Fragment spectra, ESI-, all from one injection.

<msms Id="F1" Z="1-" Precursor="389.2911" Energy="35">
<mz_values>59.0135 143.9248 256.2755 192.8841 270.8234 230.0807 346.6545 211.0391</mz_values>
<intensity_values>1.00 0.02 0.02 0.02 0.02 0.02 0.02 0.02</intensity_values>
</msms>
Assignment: The ion is C21H41O6-. Retention time: 6.8 min.
Annotated peaks: 59.0135 C2H3O2-

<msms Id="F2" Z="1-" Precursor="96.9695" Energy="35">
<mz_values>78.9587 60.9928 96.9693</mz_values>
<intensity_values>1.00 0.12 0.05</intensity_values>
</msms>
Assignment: The ion is H2O4P-. Possibly formed in the source. Retention time: 6.9 min.
Annotated peaks: 78.9587 O3P- (H2O lost); 96.9693 precursor

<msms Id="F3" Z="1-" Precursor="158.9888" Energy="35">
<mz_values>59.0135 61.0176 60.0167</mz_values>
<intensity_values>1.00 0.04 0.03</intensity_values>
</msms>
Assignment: Unassigned. Retention time: 6.9 min.

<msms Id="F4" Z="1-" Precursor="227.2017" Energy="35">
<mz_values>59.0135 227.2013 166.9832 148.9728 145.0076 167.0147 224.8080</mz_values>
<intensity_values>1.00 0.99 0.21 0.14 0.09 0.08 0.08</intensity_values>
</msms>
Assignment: Likely formula C14H28O2 ([M-H]-, ion C14H27O2-). Class: Fatty Acyls. Retention time: 6.9 min.
Structure candidates for C14H28O2 [M-H]-, most likely first: Dodecyl acetate, CCCCCCCCCCCCOC(C)=O 0.11; Myristic acid, CCCCCCCCCCCCCC(=O)O 0.10; other 0.79
Annotated peaks: 59.0135 C2H3O2- (C12H24 lost); 227.2013 precursor

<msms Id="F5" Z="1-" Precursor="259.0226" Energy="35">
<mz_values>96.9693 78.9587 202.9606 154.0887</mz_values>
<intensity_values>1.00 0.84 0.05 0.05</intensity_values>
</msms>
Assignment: Likely formula C6H13O9P ([M-H]-, ion C6H12O9P-). Class: Organooxygen compounds. Retention time: 6.9 min.
Structure candidates for C6H13O9P [M-H]-, most likely first: Glucose 6-phosphate, O=P(O)(O)OCC1OC(O)C(O)C(O)C1O 0.30; other 0.70
Annotated peaks: 78.9587 O3P- (C6H12O6 lost); 96.9693 H2O4P- (C6H10O5 lost)

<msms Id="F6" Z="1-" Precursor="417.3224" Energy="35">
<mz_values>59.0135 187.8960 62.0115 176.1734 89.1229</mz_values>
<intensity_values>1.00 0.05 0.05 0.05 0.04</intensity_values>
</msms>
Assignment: The ion is C23H45O6-. Retention time: 6.9 min.
Annotated peaks: 59.0135 C2H3O2-

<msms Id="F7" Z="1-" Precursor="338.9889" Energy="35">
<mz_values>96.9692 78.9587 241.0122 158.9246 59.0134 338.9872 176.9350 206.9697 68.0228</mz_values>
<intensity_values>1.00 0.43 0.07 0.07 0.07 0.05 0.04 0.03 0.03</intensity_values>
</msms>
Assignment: Likely formula C6H14O12P2 ([M-H]-, ion C6H13O12P2-). Class: Organooxygen compounds. Retention time: 6.9 min.
Structure candidates for C6H14O12P2 [M-H]-, most likely first: Fosfructose, O=P(O)(O)OCC1OC(O)(COP(=O)(O)O)C(O)C1O 0.30; 1,6-di-O-phosphono-fructose, O=C(COP(=O)(O)O)C(O)C(O)C(O)COP(=O)(O)O 0.14; Fructose 2,6-bisphosphate, O=P(O)(O)OCC1OC(CO)(OP(=O)(O)O)C(O)C1O 0.13; other 0.43
Annotated peaks: 59.0134 C2H3O2-; 78.9587 O3P-; 96.9692 H2O4P-; 338.9872 precursor

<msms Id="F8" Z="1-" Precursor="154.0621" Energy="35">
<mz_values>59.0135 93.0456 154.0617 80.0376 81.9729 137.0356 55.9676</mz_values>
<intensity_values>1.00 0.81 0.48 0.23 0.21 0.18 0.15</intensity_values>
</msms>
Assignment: The ion is C6H8N3O2-. Class: Carboxylic acids and derivatives. Retention time: 6.9 min.
Annotated peaks: 59.0135 C2H3O2- (C4H5N3 lost); 80.0376 C4H4N2-•; 93.0456 C5H5N2- (CH3NO2 lost); 137.0356 C6H5N2O2- (NH3 lost); 154.0617 precursor

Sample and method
Source: Vibrio cholerae
Instrument: Thermo Fusion Orbitrap
Study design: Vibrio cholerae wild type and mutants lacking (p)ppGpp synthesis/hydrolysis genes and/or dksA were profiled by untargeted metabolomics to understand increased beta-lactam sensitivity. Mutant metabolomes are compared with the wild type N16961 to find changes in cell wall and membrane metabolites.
Material: bacterial cells
Method: hilic neg
Strain: N16961 background
Study: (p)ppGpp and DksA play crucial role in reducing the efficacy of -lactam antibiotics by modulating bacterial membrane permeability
